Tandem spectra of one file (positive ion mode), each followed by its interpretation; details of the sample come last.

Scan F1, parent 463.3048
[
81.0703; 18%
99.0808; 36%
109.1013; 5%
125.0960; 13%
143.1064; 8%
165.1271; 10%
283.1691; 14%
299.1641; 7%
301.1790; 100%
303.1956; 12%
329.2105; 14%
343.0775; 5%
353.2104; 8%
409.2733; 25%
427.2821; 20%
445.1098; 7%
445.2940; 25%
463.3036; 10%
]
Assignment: Composition C27H43O6+; not identified further. Observed at 4.4 min.
Peak formulas, by exact mass: 81.0703: C6H9+ | 99.0808: C6H11O+ | 109.1013: C8H13+ | 125.0960: C8H13O+ | 143.1064: C8H15O2+ | 165.1271: C11H17O+ | 301.1790: C19H25O3+ | 303.1956: C19H27O3+ | 329.2105: C21H29O3+ | 409.2733: C27H37O3+ (3 H2O lost) | 445.2940: C27H41O5+ (H2O lost) | 463.3036: precursor

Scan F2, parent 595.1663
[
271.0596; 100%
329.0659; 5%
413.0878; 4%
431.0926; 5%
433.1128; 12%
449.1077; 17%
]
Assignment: Composition C27H31O15+; not identified further. Observed at 4.5 min.
Peak formulas, by exact mass: 271.0596: C15H11O5+ | 329.0659: C17H13O7+ | 413.0878: C21H17O9+ | 433.1128: C21H21O10+ | 449.1077: C21H21O11+

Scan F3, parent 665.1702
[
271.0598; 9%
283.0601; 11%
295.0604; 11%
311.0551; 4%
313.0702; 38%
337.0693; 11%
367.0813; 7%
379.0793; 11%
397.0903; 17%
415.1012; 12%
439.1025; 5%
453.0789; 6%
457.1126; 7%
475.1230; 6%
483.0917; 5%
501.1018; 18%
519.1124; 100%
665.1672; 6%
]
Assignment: Likely formula C30H32O17 ([M+H]+, ion C30H33O17+). Observed at 4.4 min.
Candidates for C30H32O17 [M+H]+, with the chance of each: CC1OC(OC2C(c3c(O)cc(O)c4c(=O)cc(-c5ccc(O)cc5)oc34)OC(COC(=O)CC(=O)O)C(O)C2O)C(O)C(O)C1O (in silico) (0.19) | none of these (0.81)
Peak formulas, by exact mass: 271.0598: C15H11O5+ | 283.0601: C16H11O5+ | 295.0604: C17H11O5+ | 311.0551: C17H11O6+ | 313.0702: C17H13O6+ | 367.0813: C20H15O7+ | 415.1012: C21H19O9+ | 439.1025: C23H19O9+ | 457.1126: C23H21O10+ | 475.1230: C23H23O11+ | 483.0917: C24H19O11+ | 501.1018: C24H21O12+ | 519.1124: C24H23O13+ | 665.1672: precursor

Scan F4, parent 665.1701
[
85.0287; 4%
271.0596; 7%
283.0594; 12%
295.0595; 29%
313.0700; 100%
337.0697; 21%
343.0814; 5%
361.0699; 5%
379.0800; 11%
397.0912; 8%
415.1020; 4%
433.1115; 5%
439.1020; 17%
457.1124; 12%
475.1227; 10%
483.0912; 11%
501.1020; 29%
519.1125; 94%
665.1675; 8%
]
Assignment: Likely formula C30H32O17 ([M+H]+, ion C30H33O17+). Observed at 4.5 min.
Candidates for C30H32O17 [M+H]+, with the chance of each: CC1OC(OC2C(c3c(O)cc(O)c4c(=O)cc(-c5ccc(O)cc5)oc34)OC(COC(=O)CC(=O)O)C(O)C2O)C(O)C(O)C1O (in silico) (0.19) | none of these (0.81)
Peak formulas, by exact mass: 85.0287: C4H5O2+ | 271.0596: C15H11O5+ | 283.0594: C16H11O5+ | 295.0595: C17H11O5+ | 313.0700: C17H13O6+ | 337.0697: C19H13O6+ | 343.0814: C18H15O7+ | 361.0699: C21H13O6+ | 379.0800: C21H15O7+ | 397.0912: C21H17O8+ | 415.1020: C21H19O9+ | 433.1115: C21H21O10+ | 439.1020: C23H19O9+ | 457.1124: C23H21O10+ | 475.1227: C23H23O11+ | 483.0912: C24H19O11+ | 501.1020: C24H21O12+ | 519.1125: C24H23O13+ | 665.1675: precursor

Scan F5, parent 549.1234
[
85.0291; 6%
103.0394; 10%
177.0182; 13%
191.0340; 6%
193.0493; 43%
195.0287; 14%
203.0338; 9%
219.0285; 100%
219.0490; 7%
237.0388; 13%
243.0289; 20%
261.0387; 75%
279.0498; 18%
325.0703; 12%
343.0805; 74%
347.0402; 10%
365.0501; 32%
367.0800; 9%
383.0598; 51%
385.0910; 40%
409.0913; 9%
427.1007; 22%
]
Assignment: Likely formula C25H24O14 ([M+H]+, ion C25H25O14+). Observed at 4.5 min.
Peak formulas, by exact mass: 85.0291: C4H5O2+ | 103.0394: C4H7O3+ | 177.0182: C9H5O4+ | 191.0340: C10H7O4+ | 193.0493: C10H9O4+ | 195.0287: C9H7O5+ | 203.0338: C11H7O4+ | 219.0285: C11H7O5+ | 219.0490: C8H11O7+ | 237.0388: C11H9O6+ | 243.0289: C13H7O5+ | 261.0387: C13H9O6+ | 279.0498: C13H11O7+ | 325.0703: C18H13O6+ | 343.0805: C18H15O7+ | 347.0402: C16H11O9+ | 365.0501: C16H13O10+ | 367.0800: C20H15O7+ | 383.0598: C16H15O11+ | 385.0910: C20H17O8+ | 409.0913: C22H17O8+

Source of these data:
Sample origin: Podocarpus macrophyllus
Mass spectrometer: Orbitrap Fusion
Study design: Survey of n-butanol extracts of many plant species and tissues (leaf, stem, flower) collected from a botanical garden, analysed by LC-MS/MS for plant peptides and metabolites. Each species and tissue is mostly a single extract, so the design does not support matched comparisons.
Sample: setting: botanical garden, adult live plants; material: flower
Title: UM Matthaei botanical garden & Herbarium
Keywords: Plant peptides
Accession: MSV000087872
